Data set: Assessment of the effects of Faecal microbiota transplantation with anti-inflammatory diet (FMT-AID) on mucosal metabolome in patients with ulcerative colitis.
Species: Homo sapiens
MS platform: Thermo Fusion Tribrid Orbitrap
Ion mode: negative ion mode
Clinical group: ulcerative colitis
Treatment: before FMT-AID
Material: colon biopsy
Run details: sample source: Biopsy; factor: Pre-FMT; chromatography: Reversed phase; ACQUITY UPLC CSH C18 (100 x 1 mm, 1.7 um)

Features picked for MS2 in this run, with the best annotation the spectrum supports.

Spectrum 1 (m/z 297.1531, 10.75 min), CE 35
(297.1526 1000) [precursor]|(198.0352 15)|(197.0275 26) [C9H9O3S-]|(184.0197 99) [C8H8O3S-•]|(183.0118 543) [C8H7O3S-]|(170.0038 11)|(119.0499 11)|(79.9570 12)
-> C16H25O3S-; most likely C16H26O3S as [M-H]-. No structure assigned. Likely class: Benzene and substituted derivatives.
Candidates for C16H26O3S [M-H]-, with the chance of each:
- 4-decan-3-ylbenzenesulfonic acid, CCCCCCCC(CC)c1ccc(S(=O)(=O)O)cc1 0.19
- 4-decan-2-ylbenzenesulfonic acid, CCCCCCCCC(C)c1ccc(S(=O)(=O)O)cc1 0.07
- 4-decylbenzenesulfonic acid, CCCCCCCCCCc1ccc(S(=O)(=O)O)cc1 0.05
- 4-decan-5-ylbenzenesulfonic acid, CCCCCC(CCCC)c1ccc(S(=O)(=O)O)cc1 0.04
- C10-LAS, CCCCCCC(CCC)c1ccc(S(=O)(=O)O)cc1 0.04
- not listed 0.61

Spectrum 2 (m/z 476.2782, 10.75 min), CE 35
(476.2779 99) [precursor]|(279.2327 1000) [C18H31O2-]|(214.0483 28)|(78.9587 32)
-> LPE 18:2, C23H44NO7P, [M-H]-; lysophosphatidylethanolamine by its class-specific fragments.

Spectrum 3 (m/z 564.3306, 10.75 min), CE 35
(504.3092 238) [C25H47NO7P-]|(279.2327 1000) [C18H31O2-]|(242.0799 27)|(78.9587 48) [O3P-]
-> Fragments are those of a lysophosphatidylcholine. Mass fits LPC 18:2, C26H50NO7P, as [M+HCOO]-. The chain is known only by its carbons and double bonds.

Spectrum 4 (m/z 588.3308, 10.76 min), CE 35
(528.3093 350) [C27H47NO7P-]|(303.2327 1000) [C20H31O2-]|(259.2427 108) [C19H31-]|(242.0797 65) [C7H17NO6P-]|(205.1960 29)|(168.0426 33)|(152.9952 24)|(78.9587 55) [O3P-]|(59.0135 40)
-> Fragments are those of a lysophosphatidylcholine. Mass fits LPC 20:4, C28H50NO7P, as [M+HCOO]-. Double-bond position and branching are not determined.

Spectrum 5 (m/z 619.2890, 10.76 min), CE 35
(619.2885 388) [precursor]|(315.0483 109) [C9H16O10P-]|(303.2325 573) [C20H31O2-]|(259.2423 72) [C19H31-]|(241.0114 437) [C6H10O8P-]|(223.0009 100) [C6H8O7P-]|(152.9954 1000) [C3H6O5P-]|(100.9333 58)|(96.9693 131) [H2O4P-]|(78.9588 387) [O3P-]
-> lysophosphatidylinositol; LPI 20:4; C29H49O12P; [M-H]-.

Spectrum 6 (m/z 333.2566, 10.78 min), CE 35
(333.2561 617) [precursor]|(80.9744 1000) [H2O3P-]|(78.9587 133) [O3P-]|(62.9638 55)
-> C18H38O3P-; most likely C18H39O3P as [M-H]-. No structure assigned.
Candidates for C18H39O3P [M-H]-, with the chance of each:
- CCCCCCCCCCCCCCCCCCO[PH](=O)O 0.29
- octadecan-3-yl dihydrogen phosphite, CCCCCCCCCCCCCCCC(CC)OP(O)O 0.03
- CC(C)CCCCCCCCCCCCCCCOP(O)O (in silico) 0.03
- not listed 0.65

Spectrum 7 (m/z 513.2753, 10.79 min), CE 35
(513.2748 988) [precursor]|(449.3028 243)|(419.2930 250) [C22H44O5P-]|(349.2512 80) [C18H38O4P-]|(197.0219 72)|(167.0112 60) [C4H8O5P-]|(100.9334 44)|(80.9744 634) [H2O3P-]|(78.9587 1000) [O3P-]|(62.9638 800)
-> Formula only (level 4): ion C23H47O8P2-; adduct uncertain.

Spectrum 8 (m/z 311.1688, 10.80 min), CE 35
(311.1684 1000) [precursor]|(198.0353 11)|(197.0275 20) [C9H9O3S-]|(184.0198 62) [C8H8O3S-•]|(183.0118 452) [C8H7O3S-]|(170.0039 14)
-> The ion is C17H27O3S-. Likely class: Benzene and substituted derivatives.

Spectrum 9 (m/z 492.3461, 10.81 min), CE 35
(492.3455 919) [precursor]|(431.2935 53) [C23H44O5P-]|(295.3002 340) [C20H39O-]|(293.2839 22)|(196.0376 556) [C5H11NO5P-]|(152.9955 63) [C3H6O5P-]|(140.0114 435) [C2H7NO4P-]|(122.0009 53) [C2H5NO3P-]|(100.9332 40)|(78.9587 1000) [O3P-]
-> The ion is C25H51NO6P-. Likely class: Glycerophospholipids.

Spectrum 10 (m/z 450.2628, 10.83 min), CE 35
(450.2629 206) [precursor]|(282.2518 214)|(281.2480 141)|(253.2171 1000) [C16H29O2-]|(196.0379 138) [C5H11NO5P-]|(149.9983 139)|(149.9813 106)|(149.9726 143)|(100.9334 123)|(78.9587 232) [O3P-]
-> [M-H]- of LPE 16:1, C21H42NO7P (rule-based lipid annotation).

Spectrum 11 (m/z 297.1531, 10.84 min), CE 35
(297.1527 1000) [precursor]|(197.0276 20)|(184.0197 90) [C8H8O3S-•]|(183.0118 576) [C8H7O3S-]|(170.0040 16)|(79.9571 12)
-> C16H25O3S-; most likely C16H26O3S as [M-H]-. No structure assigned. Likely class: Benzene and substituted derivatives.
Candidates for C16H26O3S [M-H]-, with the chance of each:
- 4-decan-3-ylbenzenesulfonic acid, CCCCCCCC(CC)c1ccc(S(=O)(=O)O)cc1 0.19
- 4-decan-2-ylbenzenesulfonic acid, CCCCCCCCC(C)c1ccc(S(=O)(=O)O)cc1 0.07
- 4-decylbenzenesulfonic acid, CCCCCCCCCCc1ccc(S(=O)(=O)O)cc1 0.05
- 4-decan-5-ylbenzenesulfonic acid, CCCCCC(CCCC)c1ccc(S(=O)(=O)O)cc1 0.04
- C10-LAS, CCCCCCC(CCC)c1ccc(S(=O)(=O)O)cc1 0.04
- not listed 0.61

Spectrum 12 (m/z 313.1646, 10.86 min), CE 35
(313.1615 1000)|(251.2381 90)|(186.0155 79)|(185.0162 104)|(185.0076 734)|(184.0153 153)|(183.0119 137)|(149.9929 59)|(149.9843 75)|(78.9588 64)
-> No confident match or formula.
